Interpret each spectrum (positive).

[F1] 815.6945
91.070 (71), 104.108 (86, C5H14NO+), 109.101 (75, C8H13+), 120.894 (72), 156.064 (103), 176.104 (77), 184.073 (999), 185.080 (177), 186.073 (67), 208.002 (180), 216.023 (70), 263.257 (84), 270.976 (89), 309.215 (70), 314.780 (89), 339.293 (102), 340.279 (92), 348.940 (78), 409.043 (68), 411.955 (78), 427.820 (92), 464.961 (72), 471.953 (82), 633.626 (88, C41H81N2O2+), 635.505 (70), 662.517 (75), 671.615 (74), 812.560 (75)
Annotation?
sphingomyelin; SM 42:1;O2; C47H95N2O6P; [M+H]+. Sum composition; the individual chains are not resolved. tR 490 s.

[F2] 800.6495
49.029 (80, CH5O2+), 124.999 (64), 162.054 (90, C9H8NO2+), 175.035 (76), 176.067 (79), 184.074 (999), 185.070 (114), 185.107 (90), 195.007 (61), 214.053 (58), 242.852 (65), 260.071 (88), 271.088 (56), 278.924 (71), 336.287 (77), 354.271 (59), 356.853 (71), 373.164 (112), 376.721 (71), 452.804 (71), 465.789 (65), 490.895 (58), 491.909 (77), 522.937 (103), 588.024 (64), 596.087 (67), 626.786 (60), 800.642 (66)
What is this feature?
Level 3: PC O-38:2 | C46H90NO7P | [M+H]+. Sum composition; the individual chains are not resolved. tR 551 s.

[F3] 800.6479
134.017 (119), 140.071 (117, C7H10NO2+), 184.075 (999), 189.987 (93), 216.919 (111), 223.015 (129, C10H8O4P+), 228.015 (95), 231.072 (95), 270.976 (101), 276.991 (127), 287.993 (93), 339.088 (115), 403.007 (142), 413.264 (164, C19H42O7P+), 426.756 (109), 427.204 (117), 458.699 (127), 459.252 (107), 467.193 (123), 476.676 (97), 496.916 (117), 526.666 (103), 573.384 (97), 588.988 (109), 620.605 (103), 658.930 (109), 696.392 (105), 797.647 (97)
Which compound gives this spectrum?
Level 3: PC O-38:2 | C46H90NO7P | [M+H]+. Sum composition; the individual chains are not resolved. tR 585 s.

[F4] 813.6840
120.964 (112), 135.003 (104), 135.033 (100), 137.132 (106, C10H17+), 144.064 (114), 147.016 (110), 167.041 (110), 184.073 (999), 185.079 (126), 187.990 (116), 274.101 (136), 302.928 (148), 315.003 (104), 337.323 (146, C21H41N2O+), 339.288 (114, C21H39O3+), 361.211 (118), 366.136 (114), 373.095 (106), 389.376 (110, C27H49O+), 436.690 (134), 465.146 (142), 475.024 (108), 482.458 (106, C30H60NO3+), 502.859 (120), 505.846 (100), 529.938 (102), 627.648 (102, C44H83O+), 780.011 (110)
Identity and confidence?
Lipid: SM 42:2;O2 (C47H93N2O6P, [M+H]+). Sum composition; the individual chains are not resolved. tR 472 s.

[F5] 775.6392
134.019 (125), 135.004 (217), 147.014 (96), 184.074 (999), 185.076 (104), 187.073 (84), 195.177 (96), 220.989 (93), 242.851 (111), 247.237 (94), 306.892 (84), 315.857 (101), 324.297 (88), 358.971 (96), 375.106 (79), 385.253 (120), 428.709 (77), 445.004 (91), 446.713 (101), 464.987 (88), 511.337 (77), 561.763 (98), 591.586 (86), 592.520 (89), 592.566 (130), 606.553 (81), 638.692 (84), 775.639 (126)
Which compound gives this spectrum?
Unassigned. tR 553 s.

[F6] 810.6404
95.086 (92, C7H11+), 97.103 (91), 104.897 (112), 124.999 (123, C2H6O4P+), 135.007 (116), 160.038 (96, C2H11NO5P+), 184.073 (999), 207.998 (109), 209.006 (156), 233.903 (109), 270.888 (105), 270.970 (109), 275.158 (105), 337.280 (165), 339.290 (364, C21H39O3+), 344.971 (94), 345.787 (100), 353.803 (92), 359.924 (98), 369.181 (92, C19H30O5P+), 394.975 (100), 511.810 (114), 518.886 (130), 566.622 (102, C38H80NO+), 576.769 (121), 592.578 (125), 608.625 (91), 673.642 (121)
Identity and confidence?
Precursor ion composition C47H89NO7P+; no structure assigned. tR 559 s.

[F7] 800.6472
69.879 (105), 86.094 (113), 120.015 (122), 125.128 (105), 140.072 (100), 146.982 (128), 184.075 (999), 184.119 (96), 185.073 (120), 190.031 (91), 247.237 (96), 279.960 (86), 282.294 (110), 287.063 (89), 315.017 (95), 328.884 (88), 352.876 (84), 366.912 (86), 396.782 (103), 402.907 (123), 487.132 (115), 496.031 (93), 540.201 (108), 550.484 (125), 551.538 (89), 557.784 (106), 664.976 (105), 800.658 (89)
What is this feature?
Unassigned. tR 512 s.

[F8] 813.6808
68.945 (84), 110.107 (65), 111.116 (80, C8H15+), 168.060 (62), 170.131 (74), 176.064 (62), 179.175 (70), 184.074 (999), 185.077 (186), 186.076 (79), 207.999 (130, C5H7NO6P+), 226.203 (66), 279.017 (62), 291.000 (60), 308.827 (60), 308.855 (65), 337.271 (62), 339.299 (75, C20H39N2O2+), 366.075 (73), 371.369 (60, C27H47+), 396.917 (68), 403.977 (62), 469.848 (67), 504.822 (63), 552.884 (67), 573.056 (66), 630.380 (66), 671.476 (71)
What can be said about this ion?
Fragments are those of a sphingomyelin. Mass fits SM 42:2;O2, C47H93N2O6P, as [M+H]+. Only the total of carbons and double bonds is known. tR 532 s.

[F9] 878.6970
128.952 (92), 134.999 (75), 150.986 (92), 184.073 (999), 202.990 (99), 253.123 (88, C17H17O2+), 280.177 (101), 327.228 (80, C15H36O5P+), 337.900 (85), 359.065 (77), 395.884 (85), 397.024 (76), 402.993 (91), 419.719 (95), 436.848 (86), 442.885 (86), 442.994 (88), 484.880 (75), 530.195 (79), 536.291 (89), 552.805 (92), 581.899 (75), 643.121 (79), 657.870 (107), 660.902 (83), 796.621 (76, C46H87NO7P+ (C6H10 lost)), 860.490 (77), 878.700 (161, C52H97NO7P+ (precursor))
Best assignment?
Lipid: PC O-44:5 (C52H96NO7P, [M+H]+). tR 525 s.

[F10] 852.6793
91.114 (85), 104.106 (86, C5H14NO+), 125.012 (98), 140.969 (86), 178.959 (101), 184.074 (999), 185.075 (195), 234.022 (83), 322.906 (81), 346.775 (81), 350.271 (103, C21H36NO3+), 360.935 (97), 384.867 (79), 385.862 (86), 396.996 (78), 436.972 (86), 498.788 (81), 504.666 (78), 504.956 (89), 642.541 (78), 709.786 (86), 777.642 (107, C47H88NO5P+•), 786.018 (89), 789.555 (97), 790.580 (91), 808.028 (98), 848.566 (78), 849.651 (89)
Annotation?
[M+H]+ of PC O-42:4, C50H94NO7P (rule-based lipid annotation). tR 574 s.

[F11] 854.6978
119.087 (93), 135.006 (85), 158.968 (86, CH4O7P+), 165.007 (83), 184.074 (999), 185.075 (93), 186.081 (104), 196.877 (120), 217.050 (91, C12H9O4+), 303.000 (83), 308.014 (90), 317.003 (82), 319.126 (91), 320.150 (88), 386.076 (78), 412.157 (80), 433.873 (93), 465.935 (82), 535.797 (86), 536.069 (93), 545.341 (96), 590.822 (96), 592.872 (78), 595.038 (77), 701.853 (80), 748.821 (82), 754.516 (109), 852.696 (130)
Which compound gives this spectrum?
Level 3: PC O-42:3 | C50H96NO7P | [M+H]+. Sum composition; the individual chains are not resolved. tR 497 s.

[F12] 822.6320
56.058 (109), 124.999 (160, C2H6O4P+), 144.109 (160), 169.033 (136), 184.074 (999), 199.997 (113), 205.890 (125), 242.859 (113), 270.797 (150), 270.993 (113), 305.977 (111), 347.053 (136), 352.891 (141), 357.955 (132), 370.202 (113, C22H28NO4+), 380.097 (127), 388.087 (118), 424.993 (155), 482.960 (134), 501.852 (113), 540.040 (123), 544.141 (162), 640.598 (118), 644.014 (134), 650.923 (116), 675.717 (116), 764.576 (199, C45H81O7P+•), 822.624 (197)
What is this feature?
Lipid: PC O-40:5 (C48H88NO7P, [M+H]+). tR 537 s.

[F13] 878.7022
61.930 (134), 104.104 (72), 140.067 (83), 158.961 (83), 184.074 (999), 185.075 (85), 200.954 (91), 201.027 (83), 219.075 (76), 234.953 (69), 244.050 (82), 255.011 (89), 374.040 (95), 404.765 (73), 423.228 (75, C23H36O5P+), 447.722 (73), 486.391 (79), 508.057 (86), 609.828 (89), 632.643 (78), 638.793 (81), 666.576 (92, C37H81NO6P+), 677.988 (85), 686.821 (75), 875.642 (72), 876.572 (75), 876.678 (98), 878.697 (115, C52H97NO7P+ (precursor))
Best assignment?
Level 3: PC O-44:5 | C52H96NO7P | [M+H]+. Only the total of carbons and double bonds is known. tR 584 s.

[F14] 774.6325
70.885 (102), 124.998 (124), 147.016 (98), 153.015 (106), 175.093 (137), 184.074 (999), 185.075 (124), 191.019 (106), 193.987 (116), 218.913 (102), 233.025 (116), 252.879 (104), 286.814 (96), 300.879 (118), 302.800 (133), 310.829 (106), 317.881 (108), 322.081 (145), 333.896 (100), 344.779 (110), 346.885 (124), 353.052 (102), 399.197 (114), 479.362 (120), 591.552 (104, C42H71O+), 621.007 (106), 641.790 (98), 653.045 (98)
What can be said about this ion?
Lipid: PC O-36:1 (C44H88NO7P, [M+H]+). tR 589 s.

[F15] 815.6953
95.088 (92), 104.112 (92), 149.133 (96, C11H17+), 150.981 (88), 154.111 (91), 184.074 (999), 185.078 (95), 186.083 (77), 207.998 (197), 208.999 (80), 226.033 (83), 255.055 (107), 289.135 (85), 315.293 (109), 316.894 (73), 331.134 (87), 337.287 (77), 338.040 (79), 339.286 (106), 360.766 (84), 415.085 (73), 472.848 (76), 495.200 (105), 544.202 (79), 631.569 (79), 632.569 (88), 705.963 (76), 783.525 (77)
What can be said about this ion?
SM 42:1;O2, C47H95N2O6P, [M+H]+; sphingomyelin by its class-specific fragments. Sum composition; the individual chains are not resolved. tR 550 s.

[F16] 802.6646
86.096 (191, C5H12N+), 125.001 (82, C2H6O4P+), 132.990 (98), 152.075 (84), 176.928 (123), 183.229 (91), 184.074 (999), 185.077 (119), 196.011 (93), 201.964 (88), 206.195 (89), 256.827 (84), 278.917 (81), 297.160 (96, C16H26O3P+), 345.034 (95), 355.019 (93), 401.305 (114, C26H41O3+), 404.877 (86), 411.036 (82), 412.848 (81), 413.207 (88), 446.708 (91), 550.703 (107), 636.393 (112), 652.039 (82), 799.311 (82), 800.654 (296), 802.666 (95, C46H93NO7P+ (precursor))
Identity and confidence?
Lipid: PC O-38:1 (C46H92NO7P, [M+H]+). tR 531 s.

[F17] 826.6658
105.002 (81), 135.001 (70), 148.037 (71), 152.008 (80), 176.067 (85), 184.074 (999), 185.075 (77), 186.141 (66), 222.946 (66), 233.016 (70), 256.820 (76), 267.119 (66), 269.004 (75), 274.104 (71, C8H21NO7P+), 286.006 (68), 290.956 (72), 361.128 (66), 384.952 (75), 441.363 (72), 461.367 (68), 496.929 (65), 514.885 (65), 563.450 (66), 638.561 (65, C39H77NO3P+), 643.594 (91), 739.440 (63), 741.809 (79), 826.659 (163, C48H93NO7P+ (precursor))
Best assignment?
Lipid: PC O-40:3 (C48H92NO7P, [M+H]+). tR 514 s.

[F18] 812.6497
134.996 (95), 144.859 (112), 155.025 (112), 158.015 (133), 162.200 (116), 163.998 (137), 184.072 (999), 185.075 (234), 207.999 (153), 215.054 (122), 255.227 (110), 264.265 (108), 281.136 (133), 283.223 (129), 283.839 (141), 295.876 (102), 307.941 (131), 337.273 (112, C21H37O3+), 339.289 (124, C21H39O3+), 374.886 (122), 429.211 (102), 462.154 (122), 480.991 (106), 486.255 (100), 549.998 (106), 623.079 (124), 674.704 (108), 737.387 (106)
Identity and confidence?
Formula only (level 4): ion C47H91NO7P+; adduct uncertain. tR 471 s.

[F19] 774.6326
54.060 (105), 114.963 (118), 169.036 (87), 184.073 (999), 186.079 (95), 198.864 (105), 216.029 (132), 290.021 (103), 342.303 (118), 343.934 (97), 394.892 (113), 405.229 (109), 419.128 (99), 427.262 (120), 439.020 (124), 461.851 (101), 469.129 (91), 474.682 (109), 485.944 (103), 487.036 (105), 511.158 (93), 514.827 (109), 519.805 (95), 548.615 (93, C38H78N+), 560.755 (89), 571.150 (89), 650.198 (93), 772.639 (116)
What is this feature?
Lipid: PC O-36:1 (C44H88NO7P, [M+H]+). tR 511 s.

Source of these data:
MS platform: maXis
Method: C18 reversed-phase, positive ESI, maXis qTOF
Run type: blank
Data set: Cross Sectional CF Sputum Samples
MassIVE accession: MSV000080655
